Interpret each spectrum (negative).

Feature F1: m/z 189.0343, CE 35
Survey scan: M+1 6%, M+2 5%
* 56.9634 -> 2
* 70.0295 -> 13 C3H4NO- (C3H5NO2S lost)
* 74.0245 -> 100 C2H4NO2- (C4H5NOS lost)
* 78.9588 -> 14
* 90.9485 -> 3
* 93.0454 -> 3
* 99.0561 -> 28 C4H7N2O- (C2H2O2S lost)
* 99.9258 -> 3
* 100.9333 -> 6
* 100.9531 -> 4
* 109.0406 -> 3
* 111.0561 -> 41 C5H7N2O- (CH2O2S lost)
* 116.9284 -> 3
* 132.9175 -> 3
* 143.0459 -> 56 C5H7N2O3- (CH2S lost)
* 144.8976 -> 11
* 144.9226 -> 4
* 155.0460 -> 56 C6H7N2O3- (H2S lost)
* 160.8924 -> 8
* 189.0340 -> 9 precursor
Assignment: Ion C6H9N2O3S-, likely [M-H]- of C6H10N2O3S; structure open. Likely class: Carboxylic acids and derivatives. Confidence 0.98. RT = 90 s.
Candidates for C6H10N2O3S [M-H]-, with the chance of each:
2-[[(4R)-1,3-thiazolidine-4-carbonyl]amino]acetic acid, O=C(O)CNC(=O)C1CSCN1 (in silico) (23%)
not listed (77%)

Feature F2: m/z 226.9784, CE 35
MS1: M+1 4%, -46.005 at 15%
* 68.9954 -> 100 CF3- (C3HF3O4 lost)
* 112.9851 -> 87 C2F3O2- (C2HF3O2 lost)
Assignment: Composition C4HF6O4-; not identified further. Likely class: Carboxylic acids and derivatives. Another ion of the same compound would help confirm this. Confidence 0.98. RT = 96 s

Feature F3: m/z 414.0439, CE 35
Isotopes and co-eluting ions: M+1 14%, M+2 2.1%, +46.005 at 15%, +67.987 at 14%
* 78.9589 -> 81 O3P-
* 96.9694 -> 30 H2O4P-
* 134.0470 -> 37 C5H4N5-
* 138.9799 -> 4
* 150.9801 -> 5
* 192.9905 -> 3
* 211.0009 -> 8
* 346.0551 -> 100 C10H13N5O7P- (CHNaO2 lost)
* 368.0369 -> 16 C10H12N5NaO7P- (CH2O2 lost)
Assignment: Composition C11H14N5NaO9P-; not identified further. Likely class: Purine nucleotides. Another ion of the same compound would help confirm this. Confidence 0.98. RT = 97 s

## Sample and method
Species: Homo sapiens
Mass spectrometer: Thermo Orbitrap Fusion Lumos Tribrid
Preparation in this study: Untargeted LC-MS on Orbitrap Fusion Lumos, HILIC and reversed-phase columns, each in positive and negative ionisation modes.
Material: pre-infusion CD19 CAR-T cells
Clinical group: leukemia
Method: reversed-phase negative mode
Run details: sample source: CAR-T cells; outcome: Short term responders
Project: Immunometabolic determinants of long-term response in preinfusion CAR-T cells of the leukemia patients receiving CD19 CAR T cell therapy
